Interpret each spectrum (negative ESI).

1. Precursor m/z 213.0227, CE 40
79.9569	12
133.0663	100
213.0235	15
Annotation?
Ion C9H9O4S-, likely [M-H]- of C9H10O4S; structure open. Likely class: Organic sulfuric acids and derivatives. Retention time: 607 s.
Structure candidates for C9H10O4S [M-H]-, most likely first: (4-prop-1-enylphenyl) hydrogen sulfate, CC=Cc1ccc(OS(=O)(=O)O)cc1 (in silico) 13%; something else 87%

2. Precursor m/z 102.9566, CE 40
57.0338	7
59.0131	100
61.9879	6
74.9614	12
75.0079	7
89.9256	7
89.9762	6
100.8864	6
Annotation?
Unassigned. Retention time: 607 s.

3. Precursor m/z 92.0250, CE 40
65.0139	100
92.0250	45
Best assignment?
Ion C4H2N3-, likely [M-H]- of C4H3N3; structure open. Retention time: 609 s.

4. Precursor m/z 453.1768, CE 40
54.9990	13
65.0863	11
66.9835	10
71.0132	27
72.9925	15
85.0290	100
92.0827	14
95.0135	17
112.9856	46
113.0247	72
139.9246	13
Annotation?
Ion formula C22H29O10-; adduct and structure open. Retention time: 611 s.

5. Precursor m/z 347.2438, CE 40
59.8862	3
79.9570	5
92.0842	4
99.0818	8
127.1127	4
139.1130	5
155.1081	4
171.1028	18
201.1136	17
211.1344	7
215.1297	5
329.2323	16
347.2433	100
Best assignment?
Ion C18H35O6-, likely [M-H]- of C18H36O6; structure open. Likely class: Fatty Acyls. Retention time: 614 s.
Structure candidates for C18H36O6 [M-H]-, most likely first: 9,10,12,13-Tetrahydroxyoctadecanoic acid, CCCCCC(O)C(O)CC(O)C(O)CCCCCCCC(=O)O 17%; 9,10,11,12-tetrahydroxyoctadecanoic acid, CCCCCCC(O)C(O)C(O)C(O)CCCCCCCC(=O)O 6%; something else 77%

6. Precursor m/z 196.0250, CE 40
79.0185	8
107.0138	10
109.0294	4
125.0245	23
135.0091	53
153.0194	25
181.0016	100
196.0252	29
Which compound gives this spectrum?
Ion formula C8H6NO5-; adduct and structure open. Retention time: 615 s.

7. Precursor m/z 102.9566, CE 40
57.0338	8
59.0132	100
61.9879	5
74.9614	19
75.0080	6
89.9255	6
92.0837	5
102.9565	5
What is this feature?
Unknown. Retention time: 618 s.

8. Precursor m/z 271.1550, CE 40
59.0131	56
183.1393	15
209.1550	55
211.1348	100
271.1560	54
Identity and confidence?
Ion formula C14H23O5-; adduct and structure open. Retention time: 620 s.

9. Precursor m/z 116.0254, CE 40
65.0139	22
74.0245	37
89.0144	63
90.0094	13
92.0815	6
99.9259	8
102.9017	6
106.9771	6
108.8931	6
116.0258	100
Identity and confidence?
Ion C6H2N3-, likely [M-H]- of C6H3N3; structure open. Retention time: 620 s.
Structure candidates for C6H3N3 [M-H]-, most likely first: prop-1-ene-1,1,3-tricarbonitrile, N#CCC=C(C#N)C#N 10%; 1H-pyrrole-3,4-dicarbonitrile, N#Cc1c[nH]cc1C#N 4%; 1H-pyrrole-2,3-dicarbonitrile, N#Cc1cc[nH]c1C#N 3%; something else 83%

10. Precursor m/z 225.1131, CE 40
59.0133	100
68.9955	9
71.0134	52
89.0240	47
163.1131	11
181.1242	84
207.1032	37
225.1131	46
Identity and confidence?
Ion formula C12H17O4-; adduct and structure open. Retention time: 621 s.

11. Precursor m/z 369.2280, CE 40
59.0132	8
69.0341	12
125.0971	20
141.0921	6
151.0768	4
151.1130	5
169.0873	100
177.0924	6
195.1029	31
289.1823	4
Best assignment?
Putatively TXB2 (C20H34O6, [M-H]-): CCCCCC(O)C=CC1OC(O)CC(O)C1CC=CCCCC(=O)O. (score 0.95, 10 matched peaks). Retention time: 621 s.

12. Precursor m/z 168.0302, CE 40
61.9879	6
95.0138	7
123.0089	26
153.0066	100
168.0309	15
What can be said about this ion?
Ion C7H6NO4-, likely [M-H]- of C7H7NO4; structure open. Retention time: 627 s.
Structure candidates for C7H7NO4 [M-H]-, most likely first: 2-Methoxy-4-nitrophenol, COc1cc([N+](=O)[O-])ccc1O 8%; 2-Methoxy-5-nitrophenol, COc1ccc([N+](=O)[O-])cc1O 7%; something else 85%

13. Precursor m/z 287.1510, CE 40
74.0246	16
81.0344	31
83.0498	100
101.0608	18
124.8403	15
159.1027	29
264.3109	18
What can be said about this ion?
[M-H]- of C14H24O6: Mono(2-ethyl-5-carboxypentyl) adipate, CCC(CCCC(=O)O)COC(=O)CCCCC(=O)O, or an isomer much like it. Retention time: 629 s.

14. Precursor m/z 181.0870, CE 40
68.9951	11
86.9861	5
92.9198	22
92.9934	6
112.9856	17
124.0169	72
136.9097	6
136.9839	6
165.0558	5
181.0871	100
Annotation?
Ion C10H13O3-, likely [M-H]- of C10H14O3; structure open. Retention time: 633 s.

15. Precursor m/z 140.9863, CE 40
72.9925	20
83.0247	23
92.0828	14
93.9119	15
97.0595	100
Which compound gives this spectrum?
No annotation. Retention time: 634 s.

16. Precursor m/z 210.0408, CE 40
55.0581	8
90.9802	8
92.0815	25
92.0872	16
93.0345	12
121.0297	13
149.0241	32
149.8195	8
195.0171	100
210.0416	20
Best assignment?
Ion C9H8NO5-, likely [M-H]- of C9H9NO5; structure open. Retention time: 636 s.
Structure candidates for C9H9NO5 [M-H]-, most likely first: 3-methoxy-5-[(E)-2-nitroethenyl]benzene-1,2-diol, COc1cc(C=C[N+](=O)[O-])cc(O)c1O 43%; Nitroapocynin, COc1cc(C(C)=O)cc([N+](=O)[O-])c1O 5%; something else 52%

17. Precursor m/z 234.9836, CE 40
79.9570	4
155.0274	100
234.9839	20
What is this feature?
Ion C8H8ClO4S-, likely [M-H]- of C8H9ClO4S; structure open. Likely class: Organic sulfuric acids and derivatives. Retention time: 637 s.

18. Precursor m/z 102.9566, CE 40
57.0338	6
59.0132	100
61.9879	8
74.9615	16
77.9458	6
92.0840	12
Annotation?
Unassigned. Retention time: 639 s.

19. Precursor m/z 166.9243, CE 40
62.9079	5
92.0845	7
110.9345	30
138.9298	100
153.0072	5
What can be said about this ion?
No annotation. Retention time: 640 s.

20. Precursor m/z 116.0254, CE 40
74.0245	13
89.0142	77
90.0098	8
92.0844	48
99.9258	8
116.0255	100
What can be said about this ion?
Ion C6H2N3-, likely [M-H]- of C6H3N3; structure open. Retention time: 641 s.
Structure candidates for C6H3N3 [M-H]-, most likely first: prop-1-ene-1,1,3-tricarbonitrile, N#CCC=C(C#N)C#N 10%; 1H-pyrrole-3,4-dicarbonitrile, N#Cc1c[nH]cc1C#N 4%; 1H-pyrrole-2,3-dicarbonitrile, N#Cc1cc[nH]c1C#N 3%; something else 83%

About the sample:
Organism or sample type: Canis lupus familiaris
MS platform: Thermo Q Exactive Orbitrap
Material: serum
Sample metadata: chromatography: Reversed phase; ACE Excel 2 C18-PFP (100 x 2.1mm, 2um)
Study: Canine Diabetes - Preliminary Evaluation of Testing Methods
